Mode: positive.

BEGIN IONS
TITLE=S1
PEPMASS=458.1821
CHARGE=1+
105.033 2
144.081 3 C10H10N+
168.081 3 C12H10N+
183.092 2 C12H11N2+
185.108 83 C12H13N2+
186.111 11
187.086 3
199.052 1
199.089 1
213.102 100 C13H13N2O+
214.106 13
215.082 6
225.103 1
228.077 14 C12H10N3O2+
229.069 3
230.092 3
240.079 3
242.129 4
246.089 4
247.095 1
263.117 3
270.123 3
412.175 2
440.173 3 C25H22N5O3+ (loss of H2O)
458.184 6 precursor
END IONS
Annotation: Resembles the [M+H-H2O]+ spectrum of Scequinadoline I (CC(C)C1(O)NC(=O)C(CC2(O)c3ccccc3N3C(=O)C(C)(C)NC32)n2c1nc1ccccc1c2=O, m/z 486.2136); the precursor differs by -C2H4. 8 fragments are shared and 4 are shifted. Ion formula C25H24N5O4+. Treat the relationship as a lead only. It comes off at 4.5 min.

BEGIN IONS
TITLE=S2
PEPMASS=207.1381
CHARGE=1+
67.054 6 C5H7+
69.035 6
77.039 5 C6H5+
79.054 9 C6H7+
81.071 10
91.055 20
95.050 14
95.086 11 C7H11+
103.055 7 C8H7+
105.046 7
105.069 16 C8H9+
107.049 15 C7H7O+
107.087 16
109.065 37 C7H9O+ (loss of C6H10O)
109.101 24 C8H13+ (loss of C5H6O2)
110.072 10
115.056 5
117.069 11 C9H9+ (loss of C4H10O2)
119.061 8
119.085 27 C9H11+ (loss of C4H8O2)
121.065 14 C8H9O+ (loss of C5H10O)
121.100 19
122.073 49 C8H10O+•
123.081 26 C8H11O+ (loss of C5H8O)
131.086 12 C10H11+ (loss of C3H8O2)
133.101 17 C10H13+ (loss of C3H6O2)
135.081 16 C9H11O+ (loss of C4H8O)
137.097 100 C9H13O+ (loss of C4H6O)
138.098 8
146.074 5
147.045 9
149.058 5
149.096 21 C10H13O+ (loss of C3H6O)
151.112 12 C10H15O+ (loss of C3H4O)
159.083 5
165.127 6 C11H17O+ (loss of C2H2O)
END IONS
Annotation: The ion is C13H19O2+. It comes off at 4.6 min.

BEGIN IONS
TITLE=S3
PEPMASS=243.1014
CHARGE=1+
103.054 11 C8H7+
105.044 3
105.070 3
115.054 12 C9H7+
117.070 12 C9H9+
128.061 11
129.069 7
131.049 100 C9H7O+
132.051 8
133.064 3
141.069 4
143.049 7 C10H7O+
145.066 13 C10H9O+ (loss of C5H6O2)
147.044 6 C9H7O2+ (loss of C6H8O)
155.059 6
155.085 5 C12H11+ (loss of C3H4O3)
157.068 3
159.044 23 C10H7O2+ (loss of C5H8O)
160.052 4
161.059 6 C10H9O2+ (loss of C5H6O)
169.065 3
171.044 7 C11H7O2+ (loss of C4H8O)
173.060 16 C11H9O2+ (loss of C4H6O)
175.038 12
185.060 11 C12H9O2+ (loss of C3H6O)
187.039 8 C11H7O3+ (loss of C4H8)
189.054 47 C11H9O3+ (loss of C4H6)
190.058 4
197.060 4
199.039 7 C12H7O3+ (loss of C3H8)
199.075 3
200.084 3
201.055 10 C12H9O3+ (loss of C3H6)
203.072 6
213.055 17 C13H9O3+ (loss of C2H6)
214.060 3
END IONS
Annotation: The ion is C15H15O3+. Class: Coumarins and derivatives. It comes off at 4.3 min.

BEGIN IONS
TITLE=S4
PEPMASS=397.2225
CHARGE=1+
95.085 11 C7H11+
105.034 10 C7H5O+
105.071 10
107.087 15
111.082 8
119.085 26 C9H11+
120.044 22
121.102 13 C9H13+
127.038 10
131.085 16 C10H11+
133.102 23 C10H13+
137.097 9 C9H13O+
145.100 22
147.079 10
147.117 16 C11H15+
149.136 11
157.102 15 C12H13+
159.116 39 C12H15+
161.095 11 C11H13O+
161.133 12 C12H17+
173.131 13
175.113 9 C12H15O+
175.146 14
177.129 13
189.054 11 C11H9O3+
189.165 19
199.150 18
201.164 42 C15H21+
217.159 52 C15H21O+
218.160 13
219.175 13 C15H23O+
227.174 12
235.170 100 C15H23O2+
236.173 13
237.185 21 C15H25O2+
395.241 37
END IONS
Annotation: Likely formula C21H32O7 ([M+H]+, ion C21H33O7+). It comes off at 4.2 min.

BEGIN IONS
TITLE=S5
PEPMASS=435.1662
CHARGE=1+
105.033 11
147.055 20 C8H7N2O+
173.070 10 C10H9N2O+
182.096 6 C13H12N+
183.091 29 C12H11N2+
184.095 5
185.072 4 C11H9N2O+
185.107 7 C12H13N2+
195.092 42
196.096 7
197.107 12 C13H13N2+
199.051 4
199.124 14 C13H15N2+
205.061 7 C10H9N2O3+
211.085 5
213.102 5 C13H13N2O+
217.060 10 C11H9N2O3+
223.086 32
224.089 5
225.101 21 C14H13N2O+
226.105 5
227.119 3
241.098 4
243.113 100 C14H15N2O2+
244.116 17
251.082 12
253.097 2
269.092 45
270.094 8
271.107 65 C15H15N2O3+
272.111 12
286.098 8 C18H12N3O+
288.114 4 C18H14N3O+
325.149 2
327.162 4
332.102 3 C19H14N3O3+
END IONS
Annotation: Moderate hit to Tryptoquivaline Q, CC1(C)NC2N(C1=O)c1ccccc1C2(O)CC(C(=O)O)n1cnc2ccccc2c1=O; C23H22N4O5 as [M+H]+. The formula is firmer than the structure. Class: Diazanaphthalenes. It comes off at 4.4 min.

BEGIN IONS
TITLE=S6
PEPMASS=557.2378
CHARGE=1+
131.049 2
177.055 2
187.039 2
189.055 100 C11H9O3+
190.058 14
191.061 1
201.054 2
217.086 1
243.101 44 C15H15O3+
244.105 8
261.112 93 C15H17O4+
262.115 18
263.118 2
279.122 5 C15H19O5+
END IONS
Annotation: The ion is C30H37O10+. Class: Coumarins and derivatives. It comes off at 4.3 min.

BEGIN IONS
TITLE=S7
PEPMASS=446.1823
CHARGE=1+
130.065 2 C9H8N+
144.081 4 C10H10N+
154.065 2 C11H8N+
159.092 1 C10H11N2+
171.092 100 C11H11N2+
172.095 14
188.082 4 C10H10N3O+
199.086 95 C12H11N2O+
200.090 14
230.092 26 C12H12N3O2+ (piece *C1C(=O)NC(C)c2nc3ccccc3c(=O)n21)
231.095 3
242.092 4 C13H12N3O2+ (piece *CC1C(=O)NC(C)c2nc3ccccc3c(=O)n21)
357.134 1 C21H17N4O2+ (loss of C3H7NO2)
382.165 3 C23H20N5O+ (loss of CH2O2 + H2O)
400.178 1 C23H22N5O2+ (loss of CH2O2)
410.160 1 C24H20N5O2+ (loss of 2 H2O)
428.171 4 C24H22N5O3+ (loss of H2O)
429.175 1
END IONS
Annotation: C24H23N5O4, seen as [M+H]+. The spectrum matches Fumiquinazoline a, CC1NC2N(C1=O)c1ccccc1C2(O)CC1C(=O)NC(C)c2nc3ccccc3c(=O)n21 (MSI level 2). Belongs to Diazanaphthalenes. It comes off at 4.4 min.

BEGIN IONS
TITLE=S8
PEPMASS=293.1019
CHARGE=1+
91.055 4 C7H7+
109.065 3
119.049 8 C8H7O+
121.064 3
131.049 6 C9H7O+
135.044 6 C8H7O2+
137.059 7 C8H9O2+
147.044 28 C9H7O2+
148.048 3
150.030 3
161.060 2
163.039 18 C9H7O3+
164.043 2
165.054 11 C9H9O3+
169.065 2
175.039 59 C10H7O3+
176.042 6
178.026 12 C9H6O4+•
189.055 20 C11H9O3+
190.058 2
193.050 9 C10H9O4+
197.058 3
203.034 17 C11H7O4+ (loss of C4H10O2)
206.021 26 C10H6O5+•
207.026 4
209.044 8 C10H9O5+ (loss of C5H8O)
215.072 3
217.086 7 C13H13O3+ (loss of C2H4O3)
221.044 100 C11H9O5+ (loss of C4H8O)
222.048 9
225.054 2
231.101 2
233.043 2
241.086 3
245.045 5 C13H9O5+ (loss of C2H8O)
259.096 3
END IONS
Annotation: Likely formula C15H16O6 ([M+H]+, ion C15H17O6+). It comes off at 4.4 min.

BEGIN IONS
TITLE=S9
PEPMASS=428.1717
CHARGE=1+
95.012 2
105.033 3
109.102 2
144.080 3
145.029 2
147.054 2
154.066 2
159.081 2
159.094 2
161.062 2
169.072 2
171.092 100 C11H11N2+
172.096 15
173.099 3
175.079 2
177.052 4
183.093 2
188.083 6
189.054 6 C11H9O3+
189.084 2
195.089 9
199.087 86 C12H11N2O+
200.091 13
201.093 2
203.107 3
205.058 2
223.088 6
225.103 2
230.093 16
231.095 4
242.092 4
243.100 2
251.085 2
269.091 5
382.165 3
428.166 2
END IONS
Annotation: The ion is C24H22N5O3+. Class: Diazanaphthalenes. It comes off at 4.4 min.

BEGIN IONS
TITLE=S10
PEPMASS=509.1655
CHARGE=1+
120.083 2
127.037 2
130.086 3
131.050 4
153.055 10 C8H9O3+
161.095 3
163.040 2
165.018 4
165.092 3
177.055 6 C10H9O3+
177.128 5 C12H17O+
178.133 2
179.110 2
189.054 100 C11H9O3+
190.060 12
201.054 3
201.166 2
217.158 3
231.103 3
235.171 9
236.173 6
237.183 4
243.102 28 C15H15O3+
244.106 5
253.179 5
254.184 5
259.094 5
261.111 30
262.114 6
279.123 3
289.067 3
332.053 4
347.076 47 C17H15O8+
348.081 8
377.089 2
427.159 5 C20H27O10+ (loss of C4H2O2)
END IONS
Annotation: The ion is C24H29O12+. It comes off at 4.2 min.

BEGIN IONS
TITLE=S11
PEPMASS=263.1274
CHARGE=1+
117.070 3
128.062 3
129.068 1
131.049 2 C9H7O+
143.085 7
145.065 2
146.028 1
147.044 9
147.079 1
149.059 3
161.060 34 C10H9O2+
162.064 3
163.074 1
171.081 11
172.086 2
173.060 4
175.076 1
175.112 2
185.096 3 C13H13O+ (loss of C2H6O3)
188.083 7
189.056 1
192.066 4
193.084 2
203.107 100 C13H15O2+ (loss of C2H4O2)
204.111 10
206.057 6
217.121 1
END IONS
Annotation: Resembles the [M+H-H2O]+ spectrum of Sinapyl alcohol (COc1cc(C=CCO)cc(OC)c1O, m/z 193.0859); the precursor differs by +C4H6O. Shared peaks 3, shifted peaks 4. Ion formula C15H19O4+. Treat the relationship as a lead only. It comes off at 4.2 min.

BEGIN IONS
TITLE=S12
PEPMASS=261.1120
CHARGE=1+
103.054 9 C8H7+
105.070 1
131.049 100 C9H7O+
132.052 9
133.063 2
159.044 11 C10H7O2+
160.048 1
161.059 6 C10H9O2+
173.060 2
175.039 2
177.055 2
187.040 2
189.055 99 C11H9O3+ (loss of C4H8O)
190.058 9
191.062 1
201.055 2
203.070 1
213.055 1
219.065 1
243.101 2
END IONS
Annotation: The ion is C15H17O4+. Class: Coumarins and derivatives. It comes off at 4.3 min.

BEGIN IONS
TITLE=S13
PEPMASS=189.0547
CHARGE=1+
77.039 7 C6H5+
95.049 11
102.047 4
103.054 58 C8H7+ (loss of C3H2O3)
104.058 3
105.045 23
105.070 1
106.048 1
118.041 2
131.049 100 C9H7O+ (loss of C2H2O2)
132.053 7
133.063 1
146.036 2
189.055 3 precursor
END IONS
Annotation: The ion is C11H9O3+. It comes off at 4.3 min.

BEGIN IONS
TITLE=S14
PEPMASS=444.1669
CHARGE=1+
144.080 3
154.066 2
169.076 1
171.092 90 C11H11N2+
172.095 10
199.086 100 C12H11N2O+
200.090 14
201.089 1
228.076 25 C12H10N3O2+
229.079 5
240.078 6
241.076 1
426.157 1
END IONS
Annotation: Likely formula C24H21N5O4 ([M+H]+, ion C24H22N5O4+). Class: Diazanaphthalenes. It comes off at 4.3 min.
Structure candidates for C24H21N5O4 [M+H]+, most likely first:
BRD-K35234321-001-01-9, CC1C(=O)N2c3ccccc3C3(O)CC4C(=O)NC(C)(c5nc6ccccc6c(=O)n54)N1C23: 30%
CC1NC2N(C1=O)c1ccccc1C21CC2c3nc4ccccc4c(=O)n3C(O1)C(=O)N2C: 4%
Fumiquinazoline, CC1NC2N(C1=O)c1ccccc1C21CC2C(=O)NC(C)(O1)c1nc3ccccc3c(=O)n12: 3%
none of these: 63%

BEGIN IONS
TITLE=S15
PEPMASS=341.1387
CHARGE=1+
105.070 7 C8H9+
122.037 8
129.069 4 C10H9+
133.064 10 C9H9O+
137.060 100 C8H9O2+
138.064 7
159.081 6 C11H11O+
161.059 12 C10H9O2+
175.076 22 C11H11O2+
187.075 11 C12H11O2+
191.085 15 C15H11+
199.074 14
203.085 14 C16H11+
219.081 28 C16H11O+
220.087 14
231.080 16 C17H11O+
232.087 6
236.082 9
247.074 10
248.082 11
249.092 5 C17H13O2+ (loss of C3H8O3)
251.106 49 C17H15O2+ (loss of C3H6O3)
252.110 5
259.074 9
260.082 6
261.089 6
263.109 7
265.087 5
276.077 9
277.085 10 C18H13O3+ (loss of C2H8O2)
279.100 11
280.109 5
291.102 11 C19H15O3+ (loss of CH6O2)
292.106 8
296.102 6
311.127 6
END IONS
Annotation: The ion is C20H21O5+. It comes off at 4.4 min.

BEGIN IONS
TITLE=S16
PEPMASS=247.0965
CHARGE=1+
91.054 4
119.049 4 C8H7O+
131.049 3
147.044 23 C9H7O2+
148.047 2
159.044 5 C10H7O2+ (loss of C4H8O2)
173.060 2
175.039 100 C10H7O3+ (loss of C4H8O)
176.043 9
187.039 5 C11H7O3+ (loss of C3H8O)
187.076 2
189.055 4 C11H9O3+ (loss of C3H6O)
201.054 2
229.086 8 C14H13O3+ (loss of H2O)
247.096 16 precursor
END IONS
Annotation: Likely formula C14H14O4 ([M+H]+, ion C14H15O4+). Class: Coumarins and derivatives. It comes off at 4.5 min.
Structure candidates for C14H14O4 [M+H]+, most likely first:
CC1(C)Oc2ccc3ccc(=O)oc3c2CC1O: 28%
columbianetin, CC(C)(O)C1Cc2c(ccc3ccc(=O)oc23)O1: 14%
CC1(CO)CCc2c(ccc3ccc(=O)oc23)O1: 11%
CC(CO)C1Cc2c(ccc3ccc(=O)oc23)O1 (in silico): 8%
CC1(C)OC1Cc1c(O)ccc2ccc(=O)oc12: 3%
none of these: 36%

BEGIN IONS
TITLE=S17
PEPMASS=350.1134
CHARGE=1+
92.046 3
120.043 8
120.082 3
129.046 5
130.042 7
130.065 81 C9H8N+
131.068 7
132.045 65 C8H6NO+
132.079 6
133.053 3
142.066 8
145.100 3
146.061 6
147.054 100 C8H7N2O+
148.059 10
158.060 94 C10H8NO+
159.064 15
160.075 11 C10H10NO+
163.038 7 C9H7O3+
171.056 18 C10H7N2O+
173.070 24 C10H9N2O+
176.072 15
177.057 3
186.056 4
187.046 4
199.051 20 C11H7N2O2+
204.048 4
204.066 5 C11H10NO3+
205.062 4
217.061 16 C11H9N2O3+
218.062 3
249.134 3
286.097 21 C18H12N3O+ (loss of CH2O2 + H2O)
288.112 8 C18H14N3O+ (loss of CH2O3)
332.103 5 C19H14N3O3+ (loss of H2O)
348.239 3
END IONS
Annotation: Likely formula C19H15N3O4 ([M+H]+, ion C19H16N3O4+). It comes off at 4.4 min.

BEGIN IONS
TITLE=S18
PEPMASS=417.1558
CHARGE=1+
105.034 7 C7H5O+
133.101 4 C10H13+
135.117 4
147.055 16 C8H7N2O+
147.118 3
173.071 5 C10H9N2O+
182.095 4
183.092 28 C12H11N2+
184.095 6
185.073 4
185.106 6
195.092 17 C13H11N2+
196.095 3
197.107 8 C13H13N2+
199.050 3
199.121 13
200.125 3
203.181 3
205.061 7 C10H9N2O3+
213.102 5 C13H13N2O+
217.060 6 C11H9N2O3+
223.086 13 C14H11N2O+
225.102 18 C14H13N2O+
226.104 3
227.118 3
243.112 100 C14H15N2O2+
244.116 17
251.081 5 C15H11N2O2+
269.091 24 C15H13N2O3+
270.094 4
271.107 76 C15H15N2O3+
272.112 12
273.112 3
286.099 5
288.114 2
327.159 3
END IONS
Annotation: The ion is C23H21N4O4+. Class: Diazanaphthalenes. It comes off at 4.4 min.

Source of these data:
Source given for the study: food metagenome
Acquired on: maXis
Study design: Global FoodOmics survey of fruit and vegetable metabolomes from many different foods, extracted with ethanol and profiled by untargeted LC-MS/MS. Each food item is a separate sample, with blanks and a standard mix as controls.
Run details: extract: ethanol; method: dilution 1x; material: mold of outer skin of polluted orange
Title: GFOP - Food - Plate16 fruit/veg
Repository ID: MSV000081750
